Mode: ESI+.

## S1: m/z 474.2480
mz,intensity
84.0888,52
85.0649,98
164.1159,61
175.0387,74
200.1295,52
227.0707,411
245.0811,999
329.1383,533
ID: Ion C26H36NO7+, likely [M+NH4]+ of C26H32O7; structure open. Likely class: Coumarins and derivatives. RT = 15.2 min.
Assigned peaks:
85.0649 C5H9O+
175.0387 C10H7O3+
227.0707 C14H11O3+
245.0811 C14H13O4+
329.1383 C19H21O5+

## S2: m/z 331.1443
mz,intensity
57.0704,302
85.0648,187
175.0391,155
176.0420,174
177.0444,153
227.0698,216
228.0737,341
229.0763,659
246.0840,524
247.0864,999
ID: No annotation. RT = 15.2 min

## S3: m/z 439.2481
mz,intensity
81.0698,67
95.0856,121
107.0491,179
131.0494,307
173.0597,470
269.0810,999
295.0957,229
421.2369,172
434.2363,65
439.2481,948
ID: Best ion formula, uncertain: C27H35O5+. RT = 15.5 min.
Assigned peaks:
81.0698 C6H9+
95.0856 C7H11+
107.0491 C7H7O+
131.0494 C9H7O+
173.0597 C11H9O2+
269.0810 C16H13O4+
295.0957 C18H15O4+
421.2369 C27H33O4+ (H2O lost)
439.2481 C27H35O5+ precursor

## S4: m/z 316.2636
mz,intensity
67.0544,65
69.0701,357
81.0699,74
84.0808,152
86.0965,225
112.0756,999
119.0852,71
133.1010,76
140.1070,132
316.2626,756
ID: Composition C21H34NO+; not identified further. Likely class: Piperidines. RT = 16.2 min.
Assigned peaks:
67.0544 C5H7+
69.0701 C5H9+
81.0699 C6H9+
84.0808 C5H10N+
86.0965 C5H12N+
112.0756 C6H10NO+
119.0852 C9H11+
133.1010 C10H13+
140.1070 C8H14NO+
316.2626 C21H34NO+ precursor

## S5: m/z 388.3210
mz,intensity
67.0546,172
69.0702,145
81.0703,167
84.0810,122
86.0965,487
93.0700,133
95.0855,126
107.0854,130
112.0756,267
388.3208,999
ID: Composition C25H42NO2+; not identified further. RT = 16.3 min.
Assigned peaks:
67.0546 C5H7+
69.0702 C5H9+
81.0703 C6H9+
84.0810 C5H10N+
86.0965 C5H12N+
93.0700 C7H9+
95.0855 C7H11+
107.0854 C8H11+
112.0756 C6H10NO+
388.3208 C25H42NO2+ precursor

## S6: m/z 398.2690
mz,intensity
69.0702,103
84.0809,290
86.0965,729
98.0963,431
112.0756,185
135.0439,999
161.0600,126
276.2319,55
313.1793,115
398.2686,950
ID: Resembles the [M+H]+ spectrum of Piperolein B (O=C(CCCCCCC=Cc1ccc2c(c1)OCO2)N1CCCCC1, m/z 344.2220); the precursor differs by +C4H6. So [M+H]+ of C25H35NO3. The formula is firmer than the structure. RT = 16.3 min.
Assigned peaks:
69.0702 C5H9+
84.0809 C5H10N+
86.0965 C5H12N+
98.0963 C6H12N+
112.0756 C6H10NO+
135.0439 C8H7O2+
161.0600 C10H9O2+
276.2319 C18H30NO+
313.1793 C20H25O3+ (C5H11N lost)
398.2686 C25H36NO3+ precursor

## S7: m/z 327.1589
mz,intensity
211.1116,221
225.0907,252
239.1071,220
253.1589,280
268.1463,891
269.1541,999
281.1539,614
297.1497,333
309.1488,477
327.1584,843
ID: Composition C20H23O4+; not identified further. RT = 16.4 min.
Assigned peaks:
211.1116 C15H15O+
225.0907 C15H13O2+
239.1071 C16H15O2+ (C4H8O2 lost)
253.1589 C18H21O+ (C2H2O3 lost)
268.1463 C18H20O2+•
269.1541 C18H21O2+ (C2H2O2 lost)
281.1539 C19H21O2+ (CH2O2 lost)
309.1488 C20H21O3+ (H2O lost)
327.1584 C20H23O4+ precursor

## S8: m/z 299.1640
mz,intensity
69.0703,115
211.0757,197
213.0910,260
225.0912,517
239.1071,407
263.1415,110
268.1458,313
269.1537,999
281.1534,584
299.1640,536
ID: Composition C19H23O3+; not identified further. RT = 16.4 min.
Assigned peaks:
69.0703 C5H9+
211.0757 C14H11O2+ (C5H12O lost)
213.0910 C14H13O2+ (C5H10O lost)
225.0912 C15H13O2+ (C4H10O lost)
239.1071 C16H15O2+ (C3H8O lost)
268.1458 C18H20O2+•
269.1537 C18H21O2+ (CH2O lost)
281.1534 C19H21O2+ (H2O lost)
299.1640 C19H23O3+ precursor

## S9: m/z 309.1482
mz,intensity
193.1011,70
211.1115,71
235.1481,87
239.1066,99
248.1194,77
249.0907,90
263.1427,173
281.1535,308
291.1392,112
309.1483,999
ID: Composition C20H21O3+; not identified further. Possibly an in-source product of S7. RT = 16.4 min.
Assigned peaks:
193.1011 C15H13+
211.1115 C15H15O+ (C5H6O2 lost)
235.1481 C18H19+ (C2H2O3 lost)
239.1066 C16H15O2+ (C4H6O lost)
248.1194 C18H16O+•
249.0907 C17H13O2+ (C3H8O lost)
263.1427 C19H19O+ (CH2O2 lost)
281.1535 C19H21O2+ (CO lost)
309.1483 C20H21O3+ precursor

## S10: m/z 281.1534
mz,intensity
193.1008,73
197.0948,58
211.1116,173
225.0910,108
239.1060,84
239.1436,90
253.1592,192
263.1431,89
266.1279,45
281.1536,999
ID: Composition C19H21O2+; not identified further. May be an in-source fragment of S7. RT = 16.5 min.
Assigned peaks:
193.1008 C15H13+ (C4H8O2 lost)
211.1116 C15H15O+ (C4H6O lost)
225.0910 C15H13O2+ (C4H8 lost)
239.1060 C16H15O2+ (C3H6 lost)
239.1436 C17H19O+ (C2H2O lost)
253.1592 C18H21O+ (CO lost)
263.1431 C19H19O+ (H2O lost)
281.1536 C19H21O2+ precursor

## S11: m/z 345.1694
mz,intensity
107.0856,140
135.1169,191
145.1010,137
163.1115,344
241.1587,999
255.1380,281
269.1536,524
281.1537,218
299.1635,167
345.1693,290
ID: Composition C20H25O5+; not identified further. RT = 16.5 min.
Assigned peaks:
107.0856 C8H11+
135.1169 C10H15+
145.1010 C11H13+
163.1115 C11H15O+
241.1587 C17H21O+
255.1380 C17H19O2+ (C3H6O3 lost)
269.1536 C18H21O2+ (C2H4O3 lost)
281.1537 C19H21O2+ (CH2O2 + H2O lost)
299.1635 C19H23O3+ (CH2O2 lost)
345.1693 C20H25O5+ precursor

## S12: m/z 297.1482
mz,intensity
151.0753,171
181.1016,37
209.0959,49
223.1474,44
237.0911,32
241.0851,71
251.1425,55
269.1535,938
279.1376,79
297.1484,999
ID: Composition C19H21O3+; not identified further. Possibly formed in the source. RT = 16.5 min.
Assigned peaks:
151.0753 C9H11O2+
209.0959 C15H13O+ (C4H8O2 lost)
223.1474 C17H19+ (C2H2O3 lost)
241.0851 C15H13O3+ (C4H8 lost)
251.1425 C18H19O+ (CH2O2 lost)
269.1535 C18H21O2+ (CO lost)
279.1376 C19H19O2+ (H2O lost)
297.1484 C19H21O3+ precursor

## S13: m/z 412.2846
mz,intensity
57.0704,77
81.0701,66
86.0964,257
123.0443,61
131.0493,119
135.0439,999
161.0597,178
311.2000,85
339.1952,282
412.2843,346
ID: Neutral formula C26H37NO3 ([M+H]+); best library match Brachystamide b, SMILES CC(C)CNC(=O)C=CC=CCCCCCCCCC=Cc1ccc2c(c1)OCO2. The spectrum does not place double bonds or branches. RT = 16.6 min.
Assigned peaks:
57.0704 C4H9+
81.0701 C6H9+
86.0964 C5H12N+
123.0443 C7H7O2+
131.0493 C9H7O+
135.0439 C8H7O2+
161.0597 C10H9O2+
311.2000 C21H27O2+
339.1952 C22H27O3+ (C4H11N lost)
412.2843 C26H38NO3+ precursor

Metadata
MS platform: Q Exactive
Preparation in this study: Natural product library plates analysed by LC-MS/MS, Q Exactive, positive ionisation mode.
Material: natural product library plate
Method: Q Exactive, positive mode
Project: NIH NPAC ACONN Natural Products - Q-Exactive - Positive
Tags: Natural Products
